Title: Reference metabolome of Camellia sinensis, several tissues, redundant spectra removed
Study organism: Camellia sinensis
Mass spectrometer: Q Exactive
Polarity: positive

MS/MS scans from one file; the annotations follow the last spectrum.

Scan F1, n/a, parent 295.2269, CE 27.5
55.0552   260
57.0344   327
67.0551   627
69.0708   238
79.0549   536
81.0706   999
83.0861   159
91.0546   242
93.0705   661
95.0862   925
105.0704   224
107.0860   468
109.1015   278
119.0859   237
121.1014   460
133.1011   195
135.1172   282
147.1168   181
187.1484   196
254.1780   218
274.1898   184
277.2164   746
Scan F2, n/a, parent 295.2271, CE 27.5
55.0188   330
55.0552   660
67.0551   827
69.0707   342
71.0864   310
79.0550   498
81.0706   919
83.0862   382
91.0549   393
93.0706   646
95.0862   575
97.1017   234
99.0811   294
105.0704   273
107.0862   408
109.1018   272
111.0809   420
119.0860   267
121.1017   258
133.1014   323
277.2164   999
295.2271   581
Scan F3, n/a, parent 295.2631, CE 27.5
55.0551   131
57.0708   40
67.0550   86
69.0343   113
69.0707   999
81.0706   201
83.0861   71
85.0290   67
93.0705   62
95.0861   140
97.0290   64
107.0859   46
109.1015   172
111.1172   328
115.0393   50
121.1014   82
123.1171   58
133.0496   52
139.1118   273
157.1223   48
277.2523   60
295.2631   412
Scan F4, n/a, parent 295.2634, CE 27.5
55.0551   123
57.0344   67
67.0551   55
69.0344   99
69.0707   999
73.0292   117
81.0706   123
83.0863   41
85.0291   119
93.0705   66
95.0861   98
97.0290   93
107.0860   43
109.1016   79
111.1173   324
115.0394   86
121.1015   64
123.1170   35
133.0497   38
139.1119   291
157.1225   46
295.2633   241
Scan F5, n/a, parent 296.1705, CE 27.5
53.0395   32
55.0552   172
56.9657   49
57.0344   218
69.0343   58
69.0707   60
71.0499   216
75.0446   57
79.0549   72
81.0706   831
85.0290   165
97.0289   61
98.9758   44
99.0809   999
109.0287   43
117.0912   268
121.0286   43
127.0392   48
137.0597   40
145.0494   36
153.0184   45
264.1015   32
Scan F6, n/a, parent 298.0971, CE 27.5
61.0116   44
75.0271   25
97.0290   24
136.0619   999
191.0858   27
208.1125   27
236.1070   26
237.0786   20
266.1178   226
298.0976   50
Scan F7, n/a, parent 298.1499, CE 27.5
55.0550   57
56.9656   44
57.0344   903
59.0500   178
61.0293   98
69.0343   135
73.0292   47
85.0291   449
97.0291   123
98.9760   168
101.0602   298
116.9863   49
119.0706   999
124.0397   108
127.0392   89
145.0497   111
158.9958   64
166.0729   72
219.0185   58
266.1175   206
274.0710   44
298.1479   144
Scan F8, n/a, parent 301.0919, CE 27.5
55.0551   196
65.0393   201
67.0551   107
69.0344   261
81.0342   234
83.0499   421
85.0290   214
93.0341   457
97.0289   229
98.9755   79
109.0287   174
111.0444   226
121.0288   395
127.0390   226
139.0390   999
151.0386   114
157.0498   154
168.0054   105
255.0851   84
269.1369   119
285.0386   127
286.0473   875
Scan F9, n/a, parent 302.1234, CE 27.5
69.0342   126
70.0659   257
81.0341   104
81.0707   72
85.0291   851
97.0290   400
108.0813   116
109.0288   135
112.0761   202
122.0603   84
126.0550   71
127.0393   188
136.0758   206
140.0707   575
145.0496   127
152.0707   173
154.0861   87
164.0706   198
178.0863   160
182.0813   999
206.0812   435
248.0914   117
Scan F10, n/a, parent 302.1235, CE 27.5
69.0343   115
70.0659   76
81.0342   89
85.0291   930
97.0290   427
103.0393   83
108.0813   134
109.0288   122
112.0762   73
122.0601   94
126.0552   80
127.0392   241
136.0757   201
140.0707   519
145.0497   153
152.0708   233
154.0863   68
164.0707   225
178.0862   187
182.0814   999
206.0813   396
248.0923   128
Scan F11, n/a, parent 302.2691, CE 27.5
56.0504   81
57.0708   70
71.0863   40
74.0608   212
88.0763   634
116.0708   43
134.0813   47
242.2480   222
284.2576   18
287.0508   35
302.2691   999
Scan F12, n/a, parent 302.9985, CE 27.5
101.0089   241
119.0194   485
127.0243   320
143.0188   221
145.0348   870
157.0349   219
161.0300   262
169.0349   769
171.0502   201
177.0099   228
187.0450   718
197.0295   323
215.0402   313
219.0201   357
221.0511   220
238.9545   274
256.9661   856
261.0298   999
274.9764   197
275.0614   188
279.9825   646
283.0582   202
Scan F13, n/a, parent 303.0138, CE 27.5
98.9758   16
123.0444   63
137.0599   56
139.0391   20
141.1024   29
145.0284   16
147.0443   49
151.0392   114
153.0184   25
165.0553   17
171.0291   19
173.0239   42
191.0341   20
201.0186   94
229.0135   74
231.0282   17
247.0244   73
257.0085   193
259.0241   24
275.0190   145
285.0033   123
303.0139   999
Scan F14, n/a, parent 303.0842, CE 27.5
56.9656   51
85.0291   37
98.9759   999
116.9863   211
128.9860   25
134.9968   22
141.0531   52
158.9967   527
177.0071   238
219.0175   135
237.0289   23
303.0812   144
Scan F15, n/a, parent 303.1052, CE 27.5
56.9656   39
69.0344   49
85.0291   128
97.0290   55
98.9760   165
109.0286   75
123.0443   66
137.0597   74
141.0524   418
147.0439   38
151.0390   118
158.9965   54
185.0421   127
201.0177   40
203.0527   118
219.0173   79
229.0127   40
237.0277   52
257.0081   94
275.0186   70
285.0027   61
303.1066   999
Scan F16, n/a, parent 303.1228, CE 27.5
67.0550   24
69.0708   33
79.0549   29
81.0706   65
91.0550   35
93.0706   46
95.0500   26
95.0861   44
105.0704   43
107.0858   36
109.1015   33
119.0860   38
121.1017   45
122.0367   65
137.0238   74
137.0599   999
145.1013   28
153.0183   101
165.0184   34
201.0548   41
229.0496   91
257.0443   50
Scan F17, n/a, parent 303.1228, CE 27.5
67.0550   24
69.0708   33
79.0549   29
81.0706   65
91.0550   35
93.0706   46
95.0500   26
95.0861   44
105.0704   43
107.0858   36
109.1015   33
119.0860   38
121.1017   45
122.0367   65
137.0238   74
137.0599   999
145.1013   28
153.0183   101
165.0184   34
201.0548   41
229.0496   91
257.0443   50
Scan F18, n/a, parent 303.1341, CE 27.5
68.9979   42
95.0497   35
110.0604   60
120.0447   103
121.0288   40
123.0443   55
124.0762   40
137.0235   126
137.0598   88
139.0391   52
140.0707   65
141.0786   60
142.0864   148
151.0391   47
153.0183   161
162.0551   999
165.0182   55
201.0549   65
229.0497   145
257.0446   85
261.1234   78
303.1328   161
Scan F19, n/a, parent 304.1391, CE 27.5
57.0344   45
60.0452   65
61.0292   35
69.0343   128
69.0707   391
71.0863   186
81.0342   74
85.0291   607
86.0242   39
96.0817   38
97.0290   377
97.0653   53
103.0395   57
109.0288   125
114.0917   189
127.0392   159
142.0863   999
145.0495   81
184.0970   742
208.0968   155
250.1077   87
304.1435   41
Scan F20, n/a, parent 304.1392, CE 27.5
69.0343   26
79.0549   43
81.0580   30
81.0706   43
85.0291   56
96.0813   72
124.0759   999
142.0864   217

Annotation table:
F1 (295.2269): Composition C18H31O3+; not identified further.
Peak assignments: 277.2164 = C18H29O2+; 147.1168 = C11H15+; 135.1172 = C10H15+; 133.1011 = C10H13+; 121.1014 = C9H13+; 119.0859 = C9H11+; 109.1015 = C8H13+; 107.0860 = C8H11+; 105.0704 = C8H9+; 95.0862 = C7H11+; 93.0705 = C7H9+; 91.0546 = C7H7+; 83.0861 = C6H11+; 81.0706 = C6H9+; 79.0549 = C6H7+; 69.0708 = C5H9+; 67.0551 = C5H7+; 57.0344 = C3H5O+; 55.0552 = C4H7+
F2 (295.2271): Composition C18H31O3+; not identified further.
Peak assignments: 295.2271 = precursor; 277.2164 = C18H29O2+; 133.1014 = C10H13+; 121.1017 = C9H13+; 119.0860 = C9H11+; 111.0809 = C7H11O+; 109.1018 = C8H13+; 107.0862 = C8H11+; 105.0704 = C8H9+; 99.0811 = C6H11O+; 97.1017 = C7H13+; 95.0862 = C7H11+; 93.0706 = C7H9+; 91.0549 = C7H7+; 83.0862 = C6H11+; 81.0706 = C6H9+; 79.0550 = C6H7+; 71.0864 = C5H11+; 69.0707 = C5H9+; 67.0551 = C5H7+; 55.0552 = C4H7+; 55.0188 = C3H3O+
F3 (295.2631): Composition C19H35O2+; not identified further. (p = 1.00).
Peak assignments: 295.2631 = precursor; 277.2523 = C19H33O+; 157.1223 = C9H17O2+; 139.1118 = C9H15O+; 123.1171 = C9H15+; 121.1014 = C9H13+; 111.1172 = C8H15+; 109.1015 = C8H13+; 107.0859 = C8H11+; 97.0290 = C5H5O2+; 95.0861 = C7H11+; 93.0705 = C7H9+; 85.0290 = C4H5O2+; 83.0861 = C6H11+; 81.0706 = C6H9+; 69.0707 = C5H9+; 69.0343 = C4H5O+; 67.0550 = C5H7+; 57.0708 = C4H9+; 55.0551 = C4H7+
F4 (295.2634): Composition C19H35O2+; not identified further. (p = 1.00).
Peak assignments: 295.2633 = precursor; 157.1225 = C9H17O2+; 139.1119 = C9H15O+; 121.1015 = C9H13+; 111.1173 = C8H15+; 109.1016 = C8H13+; 107.0860 = C8H11+; 97.0290 = C5H5O2+; 95.0861 = C7H11+; 93.0705 = C7H9+; 85.0291 = C4H5O2+; 83.0863 = C6H11+; 81.0706 = C6H9+; 73.0292 = C3H5O2+; 69.0707 = C5H9+; 69.0344 = C4H5O+; 67.0551 = C5H7+; 57.0344 = C3H5O+; 55.0551 = C4H7+
F5 (296.1705): Ion C12H26NO7+, likely [M+NH4]+ of C12H22O7; structure open.
Peak assignments: 153.0184 = C7H5O4+; 137.0597 = C8H9O2+; 127.0392 = C6H7O3+; 121.0286 = C7H5O2+; 117.0912 = C6H13O2+; 109.0287 = C6H5O2+; 99.0809 = C6H11O+; 97.0289 = C5H5O2+; 85.0290 = C4H5O2+; 81.0706 = C6H9+; 79.0549 = C6H7+; 75.0446 = C3H7O2+; 71.0499 = C4H7O+; 69.0707 = C5H9+; 69.0343 = C4H5O+; 57.0344 = C3H5O+; 55.0552 = C4H7+
F6 (298.0971): [M+H]+ of C11H15N5O3S: 5'-methylthioadenosine, CSCC1OC(n2cnc3c(N)ncnc32)C(O)C1O. Likely class: 5'-deoxyribonucleosides.
Possible structures for C11H15N5O3S [M+H]+ (probability): 5'-methylthioadenosine, CSCC1OC(n2cnc3c(N)ncnc32)C(O)C1O, p=92%; something else, p=8%
Peak assignments: 298.0976 = precursor; 136.0619 = C5H6N5+ protonated adenine; 61.0116 = C2H5S+
F7 (298.1499): Ion C11H24NO8+, likely [M+NH4]+ of C11H20O8; structure open. (p = 0.98).
Peak assignments: 298.1479 = precursor; 145.0497 = C6H9O4+; 127.0392 = C6H7O3+; 119.0706 = C5H11O3+; 101.0602 = C5H9O2+; 97.0291 = C5H5O2+; 85.0291 = C4H5O2+; 73.0292 = C3H5O2+; 69.0343 = C4H5O+; 61.0293 = C2H5O2+; 59.0500 = C3H7O+; 57.0344 = C3H5O+; 55.0550 = C4H7+
F8 (301.0919): Composition C13H17O8+; not identified further. (p = 0.99).
Peak assignments: 168.0054 = C7H4O5+•; 157.0498 = C7H9O4+; 151.0386 = C8H7O3+; 139.0390 = C7H7O3+; 127.0390 = C6H7O3+; 121.0288 = C7H5O2+; 111.0444 = C6H7O2+; 109.0287 = C6H5O2+; 97.0289 = C5H5O2+; 93.0341 = C6H5O+; 85.0290 = C4H5O2+; 83.0499 = C5H7O+; 81.0342 = C5H5O+; 69.0344 = C4H5O+; 67.0551 = C5H7+; 65.0393 = C5H5+; 55.0551 = C4H7+
F9 (302.1234): Composition C13H20NO7+; not identified further. (p = 0.99).
Peak assignments: 248.0914 = C13H14NO4+; 206.0812 = C11H12NO3+; 182.0813 = C9H12NO3+; 178.0863 = C10H12NO2+; 164.0706 = C9H10NO2+; 154.0861 = C8H12NO2+; 152.0707 = C8H10NO2+; 145.0496 = C6H9O4+; 140.0707 = C7H10NO2+; 136.0758 = C8H10NO+; 127.0393 = C6H7O3+; 126.0550 = C6H8NO2+; 122.0603 = C7H8NO+; 112.0761 = C6H10NO+; 109.0288 = C6H5O2+; 108.0813 = C7H10N+; 97.0290 = C5H5O2+; 85.0291 = C4H5O2+; 81.0707 = C6H9+; 81.0341 = C5H5O+; 70.0659 = C4H8N+; 69.0342 = C4H5O+
F10 (302.1235): Composition C13H20NO7+; not identified further.
Peak assignments: 248.0923 = C13H14NO4+; 206.0813 = C11H12NO3+; 182.0814 = C9H12NO3+; 178.0862 = C10H12NO2+; 164.0707 = C9H10NO2+; 154.0863 = C8H12NO2+; 152.0708 = C8H10NO2+; 145.0497 = C6H9O4+; 140.0707 = C7H10NO2+; 136.0757 = C8H10NO+; 127.0392 = C6H7O3+; 126.0552 = C6H8NO2+; 122.0601 = C7H8NO+; 112.0762 = C6H10NO+; 109.0288 = C6H5O2+; 108.0813 = C7H10N+; 103.0393 = C4H7O3+; 97.0290 = C5H5O2+; 85.0291 = C4H5O2+; 81.0342 = C5H5O+; 70.0659 = C4H8N+; 69.0343 = C4H5O+
F11 (302.2691): Composition C17H36NO3+; not identified further. Likely class: Carboxylic acids and derivatives.
Peak assignments: 302.2691 = precursor; 242.2480 = C15H32NO+; 134.0813 = C5H12NO3+; 116.0708 = C5H10NO2+; 88.0763 = C4H10NO+; 74.0608 = C3H8NO+; 71.0863 = C5H11+; 57.0708 = C4H9+; 56.0504 = C3H6N+
F12 (302.9985): Unassigned.
F13 (303.0138): Tentative: Ellagic acid (C14H6O8, [M+H]+), c1(=O)oc2c(O)c(O)cc3c(=O)oc4c(O)c(O)cc1c4c23, or a close isomer.
Peak assignments: 303.0139 = precursor; 275.0190 = C13H7O7+; 259.0241 = C13H7O6+; 247.0244 = C12H7O6+
F14 (303.0842): No annotation.
F15 (303.1052): Composition C11H20NaO8+; not identified further. (p = 0.93).
Peak assignments: 303.1066 = precursor; 203.0527 = C6H12NaO6+; 185.0421 = C6H10NaO5+; 151.0390 = C8H7O3+; 147.0439 = C9H7O2+; 141.0524 = C5H10NaO3+; 137.0597 = C8H9O2+; 123.0443 = C7H7O2+; 109.0286 = C6H5O2+; 97.0290 = C5H5O2+; 85.0291 = C4H5O2+; 69.0344 = C4H5O+
F16 (303.1228): Composition C17H19O5+; not identified further. (p = 1.00).
Peak assignments: 229.0496 = C13H9O4+; 201.0548 = C12H9O3+; 153.0183 = C7H5O4+; 137.0599 = C8H9O2+; 137.0238 = C7H5O3+; 121.1017 = C9H13+; 105.0704 = C8H9+; 95.0861 = C7H11+; 93.0706 = C7H9+; 81.0706 = C6H9+
F17 (303.1228): Composition C17H19O5+; not identified further.
Peak assignments: 229.0496 = C13H9O4+; 201.0548 = C12H9O3+; 153.0183 = C7H5O4+; 137.0599 = C8H9O2+; 137.0238 = C7H5O3+; 121.1017 = C9H13+; 105.0704 = C8H9+; 95.0861 = C7H11+; 93.0706 = C7H9+; 81.0706 = C6H9+
F18 (303.1341): Best formula C16H18N2O4 as [M+H]+; not identified further.
Peak assignments: 303.1328 = precursor; 261.1234 = C14H17N2O3+; 229.0497 = C13H9O4+; 201.0549 = C12H9O3+; 165.0182 = C8H5O4+; 162.0551 = C9H8NO2+; 153.0183 = C7H5O4+; 151.0391 = C8H7O3+; 142.0864 = C7H12NO2+; 140.0707 = C7H10NO2+; 139.0391 = C7H7O3+; 137.0598 = C8H9O2+; 137.0235 = C7H5O3+; 123.0443 = C7H7O2+; 120.0447 = C7H6NO+; 110.0604 = C6H8NO+; 68.9979 = C3HO2+
F19 (304.1391): Composition C13H22NO7+; not identified further. (p = 0.98).
Peak assignments: 250.1077 = C13H16NO4+; 208.0968 = C11H14NO3+; 184.0970 = C9H14NO3+; 145.0495 = C6H9O4+; 142.0863 = C7H12NO2+; 127.0392 = C6H7O3+; 114.0917 = C6H12NO+; 109.0288 = C6H5O2+; 103.0395 = C4H7O3+; 97.0653 = C6H9O+; 97.0290 = C5H5O2+; 85.0291 = C4H5O2+; 81.0342 = C5H5O+; 71.0863 = C5H11+; 69.0707 = C5H9+; 69.0343 = C4H5O+; 60.0452 = C2H6NO+; 57.0344 = C3H5O+
F20 (304.1392): Composition C13H22NO7+; not identified further.
Peak assignments: 142.0864 = C7H12NO2+; 124.0759 = C7H10NO+; 96.0813 = C6H10N+; 85.0291 = C4H5O2+; 81.0706 = C6H9+; 79.0549 = C6H7+
